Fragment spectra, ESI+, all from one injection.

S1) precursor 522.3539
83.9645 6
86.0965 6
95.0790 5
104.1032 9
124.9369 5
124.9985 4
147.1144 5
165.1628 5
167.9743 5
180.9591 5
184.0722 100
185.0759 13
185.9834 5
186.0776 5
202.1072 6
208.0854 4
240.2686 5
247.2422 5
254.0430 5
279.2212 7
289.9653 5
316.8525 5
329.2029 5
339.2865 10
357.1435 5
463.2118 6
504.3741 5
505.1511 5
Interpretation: Ion formula C26H53NO7P+; adduct and structure open. Class: Glycerophospholipids. Confidence 0.99. Elutes at 408 s.
Peak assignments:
86.0965 = C5H12N+
124.9985 = C2H6O4P+
165.1628 = C12H21+
202.1072 = C9H16NO4+
240.2686 = C16H34N+
247.2422 = C18H31+
339.2865 = C21H39O3+ (loss of C5H14NO4P)

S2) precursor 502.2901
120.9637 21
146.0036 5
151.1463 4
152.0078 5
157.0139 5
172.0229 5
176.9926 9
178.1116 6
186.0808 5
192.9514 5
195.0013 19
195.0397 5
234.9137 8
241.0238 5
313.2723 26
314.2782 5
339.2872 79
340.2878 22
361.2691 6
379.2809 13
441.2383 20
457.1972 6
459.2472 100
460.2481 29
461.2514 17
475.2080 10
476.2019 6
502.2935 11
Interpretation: Level 3: C23H46NO7P | [M+Na]+ | LPE 18:1 or isomer. Double-bond position and branching are not determined. Compound class: lysophosphatidylethanolamine. Elutes at 411 s.
Peak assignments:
195.0013 = C3H9NaO6P+
379.2809 = C21H40NaO4+ (loss of C2H6NO3P)
441.2383 = C21H39NaO6P+ (loss of C2H7NO)
459.2472 = C21H41NaO7P+ (loss of C2H5N)
502.2935 = C23H46NNaO7P+ (precursor)

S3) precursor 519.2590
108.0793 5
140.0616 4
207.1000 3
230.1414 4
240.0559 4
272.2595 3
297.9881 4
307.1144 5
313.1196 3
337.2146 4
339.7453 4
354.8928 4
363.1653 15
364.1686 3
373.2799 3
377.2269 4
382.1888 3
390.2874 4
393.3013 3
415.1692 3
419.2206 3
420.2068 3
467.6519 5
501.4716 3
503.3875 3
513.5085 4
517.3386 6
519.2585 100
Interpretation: No confident match or formula. Elutes at 500 s.

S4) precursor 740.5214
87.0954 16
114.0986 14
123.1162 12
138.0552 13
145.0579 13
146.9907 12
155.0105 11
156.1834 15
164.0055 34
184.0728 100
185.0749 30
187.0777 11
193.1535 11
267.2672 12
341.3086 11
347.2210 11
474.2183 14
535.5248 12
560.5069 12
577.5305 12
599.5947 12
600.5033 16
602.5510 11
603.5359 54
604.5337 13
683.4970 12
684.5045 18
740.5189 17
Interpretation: Best ion formula, uncertain: C41H75NO8P+. Class: Glycerophospholipids. Confidence 0.87. Elutes at 491 s.
Peak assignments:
123.1162 = C9H15+
138.0552 = C7H8NO2+
155.0105 = C3H8O5P+
267.2672 = C18H35O+
347.2210 = C21H31O4+
535.5248 = C39H67+
602.5510 = C39H72NO3+ (loss of C2H3O5P)
603.5359 = C39H71O4+ (loss of C2H4NO4P)
683.4970 = C39H72O7P+ (loss of C2H3NO)
740.5189 = C41H75NO8P+ (precursor)

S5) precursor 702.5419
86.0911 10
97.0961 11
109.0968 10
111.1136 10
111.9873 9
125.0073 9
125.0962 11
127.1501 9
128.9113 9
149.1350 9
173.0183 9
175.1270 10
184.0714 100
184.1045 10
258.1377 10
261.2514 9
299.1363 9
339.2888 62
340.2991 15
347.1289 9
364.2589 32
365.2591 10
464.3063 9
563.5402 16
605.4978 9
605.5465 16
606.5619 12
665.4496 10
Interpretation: Best ion formula, uncertain: C39H77NO7P+. Class: Glycerophospholipids. Confidence 0.83. Elutes at 595 s.
Peak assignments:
125.0962 = C8H13O+
339.2888 = C21H39O3+
340.2991 = C24H38N+
364.2589 = C18H39NO4P+
563.5402 = C37H71O3+ (loss of C2H6NO4P)
605.5465 = C39H73O4+ (loss of H4NO3P)

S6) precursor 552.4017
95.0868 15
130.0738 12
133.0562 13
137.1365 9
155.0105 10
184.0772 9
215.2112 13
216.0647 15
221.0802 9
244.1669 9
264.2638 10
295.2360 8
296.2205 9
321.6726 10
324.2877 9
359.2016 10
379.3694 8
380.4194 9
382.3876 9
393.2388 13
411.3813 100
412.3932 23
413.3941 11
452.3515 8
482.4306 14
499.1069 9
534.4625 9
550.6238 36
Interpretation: Best ion formula, uncertain: C28H59NO7P+. Class: Glycerophospholipids. Confidence 0.84. Elutes at 560 s.
Peak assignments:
155.0105 = C3H8O5P+
221.0802 = C12H13O4+
244.1669 = C16H22NO+
295.2360 = C15H36O3P+
296.2205 = C17H30NO3+
324.2877 = C20H38NO2+
393.2388 = C19H38O6P+ (loss of C9H21NO)
411.3813 = C26H51O3+ (loss of C2H8NO4P)
452.3515 = C23H51NO5P+ (loss of C5H8O2)

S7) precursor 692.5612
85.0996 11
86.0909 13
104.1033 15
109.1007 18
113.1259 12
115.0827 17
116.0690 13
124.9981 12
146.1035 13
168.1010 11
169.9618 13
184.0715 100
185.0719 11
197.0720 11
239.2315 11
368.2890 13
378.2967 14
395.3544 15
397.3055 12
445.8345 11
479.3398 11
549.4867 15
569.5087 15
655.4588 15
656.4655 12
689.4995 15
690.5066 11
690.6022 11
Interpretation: ether phosphatidylcholine; PC O-30:0; C38H78NO7P; [M+H]+. Sum composition; the individual chains are not resolved. Elutes at 549 s.
Peak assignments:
85.0996 = C6H13+
109.1007 = C8H13+
116.0690 = C5H10NO2+
124.9981 = C2H6O4P+
168.1010 = C9H14NO2+
368.2890 = C18H43NO4P+
397.3055 = C20H46O5P+
549.4867 = C35H65O4+ (loss of C3H14NO3P)

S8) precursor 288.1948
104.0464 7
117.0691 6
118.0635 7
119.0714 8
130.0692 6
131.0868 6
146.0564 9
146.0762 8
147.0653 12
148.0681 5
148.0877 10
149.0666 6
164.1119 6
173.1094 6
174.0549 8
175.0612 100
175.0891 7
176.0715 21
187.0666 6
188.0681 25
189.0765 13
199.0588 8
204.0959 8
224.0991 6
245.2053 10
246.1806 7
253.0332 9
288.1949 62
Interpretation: Ion formula C18H26NO2+; adduct and structure open. Class: Quinolines and derivatives. Confidence 0.95. Elutes at 559 s.
Peak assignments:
117.0691 = C9H9+ (loss of C9H17NO2)
118.0635 = C8H8N+ (loss of C10H18O2)
174.0549 = C10H8NO2+ (loss of C8H18)
176.0715 = C10H10NO2+ (loss of C8H16)
288.1949 = C18H26NO2+ (precursor)

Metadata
Species named by the depositors: Homo sapiens
MS platform: maXis
Preparation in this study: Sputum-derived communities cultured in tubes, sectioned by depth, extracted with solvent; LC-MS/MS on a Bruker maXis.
Study design: Cultured microbial communities from cystic fibrosis sputum were grown in tubes and sectioned along an oxygen gradient. Tubes were treated with antibiotics (tobramycin) or left untreated, and sections were profiled by LC-MS.
Sample: treatment: untreated; material: sputum culture section
Data set: 3D WinCF Tubes
Keywords: cystic fibrosis
